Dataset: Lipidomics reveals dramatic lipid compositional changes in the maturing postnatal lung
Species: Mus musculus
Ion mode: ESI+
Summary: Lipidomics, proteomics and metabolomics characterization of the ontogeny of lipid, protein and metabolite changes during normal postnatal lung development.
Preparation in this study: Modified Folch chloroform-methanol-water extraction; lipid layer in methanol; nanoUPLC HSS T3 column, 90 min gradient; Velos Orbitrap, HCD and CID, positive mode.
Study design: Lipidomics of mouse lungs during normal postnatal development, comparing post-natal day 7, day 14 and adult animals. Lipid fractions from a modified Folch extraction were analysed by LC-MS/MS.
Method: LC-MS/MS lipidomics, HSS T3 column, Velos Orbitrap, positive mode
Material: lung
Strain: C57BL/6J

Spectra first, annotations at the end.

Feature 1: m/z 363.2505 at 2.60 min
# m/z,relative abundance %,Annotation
149.0227,100,C8H5O3+
95.0850,82,C7H11+
109.1005,56,C8H13+
251.0447,47,
93.0695,46,C7H9+
307.1082,45,
107.0849,45,C8H11+
135.1156,36,C10H15+
133.0845,31,
121.1005,30,C9H13+
133.1007,24,C10H13+
305.1565,24,
147.1159,22,C11H15+
163.1457,21,
135.0781,19,
91.0538,18,C7H7+
119.0844,17,C9H11+
289.2520,17,C20H33O+ (C2H2O3 lost)
123.1168,16,C9H15+
105.0699,15,C8H9+
126.9676,15,
103.9130,12,
203.8133,12,
96.9734,11,
Feature 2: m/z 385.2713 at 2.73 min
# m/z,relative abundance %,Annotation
385.2713,100,C25H37O3+ (precursor)
93.0694,64,C7H9+
91.0538,60,C7H7+
119.0849,56,C9H11+
105.0694,50,C8H9+
131.0848,50,C10H11+
95.0851,43,C7H11+
107.0850,37,C8H11+
145.1003,34,C11H13+
133.1005,33,C10H13+
117.0693,32,C9H9+
121.1004,23,C9H13+
159.1157,19,C12H15+
147.1159,18,C11H15+
109.0644,15,C7H9O+
129.0692,15,C10H9+
157.1003,15,C12H13+
109.1005,14,C8H13+
173.1314,14,C13H17+
143.0845,14,C11H11+
97.0643,12,C6H9O+
161.1315,12,C12H17+
171.1159,12,C13H15+
135.1158,11,C10H15+
293.2253,10,C22H29+ (C3H8O3 lost)
367.3329,9,
185.1310,9,C14H17+
311.2350,9,C22H31O+ (C3H6O2 lost)
Feature 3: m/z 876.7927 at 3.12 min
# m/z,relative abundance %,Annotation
577.5143,100,C37H69O4+
621.4852,50,
597.4816,47,
603.5308,46,C39H71O4+
575.4998,42,C37H67O4+
599.5021,31,
265.2527,18,
95.0854,18,C7H11+
573.4870,16,
109.1007,16,C8H13+
263.2340,14,C18H31O+
121.1004,14,C9H13+
794.5060,13,
97.1005,12,C7H13+
579.5296,12,C37H71O4+
313.2720,10,C19H37O3+
576.5016,9,
529.4095,9,
606.0798,9,
123.1163,9,C9H15+
135.1156,9,C10H15+
761.6910,9,
181.1602,8,
678.4924,8,
276.7735,7,
574.4404,7,
126.8670,7,
563.1171,7,
Feature 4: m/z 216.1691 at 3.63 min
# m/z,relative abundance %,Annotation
216.1692,100,C10H22N3O2+ (precursor)
185.1273,92,C9H17N2O2+ (CH5N lost)
110.0959,73,C7H12N+ (C3H10N2O2 lost)
128.0699,61,C6H10NO2+ (C4H12N2 lost)
116.0700,42,C5H10NO2+ (C5H12N2 lost)
147.1119,34,C6H15N2O2+ (C4H7N lost)
141.1378,33,C8H17N2+ (C2H5NO2 lost)
199.1427,10,C10H19N2O2+ (NH3 lost)
187.1427,8,C9H19N2O2+ (CH3N lost)
173.1274,8,C8H17N2O2+ (C2H5N lost)
130.0856,6,C6H12NO2+ (C4H10N2 lost)
159.1120,5,C7H15N2O2+ (C3H7N lost)
145.0963,4,C6H13N2O2+ (C4H9N lost)
Feature 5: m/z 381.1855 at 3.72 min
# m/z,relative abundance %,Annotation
136.0609,100,C5H6N5+
161.0433,27,C6H9O5+
381.1844,16,C16H25N6O5+ (precursor)
246.1319,12,C11H20NO5+ (C5H5N5 lost)
115.0383,8,C5H7O3+
97.0279,5,C5H5O2+
268.1022,4,
363.1737,2,
218.1378,2,
143.0326,2,

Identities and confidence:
1 (363.2505): Composition C22H35O4+; not identified further.
2 (385.2713): Composition C25H37O3+; not identified further.
3 (876.7927): Lipid: TG 52:2 (C55H102O6, [M+NH4]+).
4 (216.1691): Likely formula C10H21N3O2 ([M+H]+, ion C10H22N3O2+). Class: Carboxylic acids and derivatives.
5 (381.1855): Likely formula C16H24N6O5 ([M+H]+, ion C16H25N6O5+).
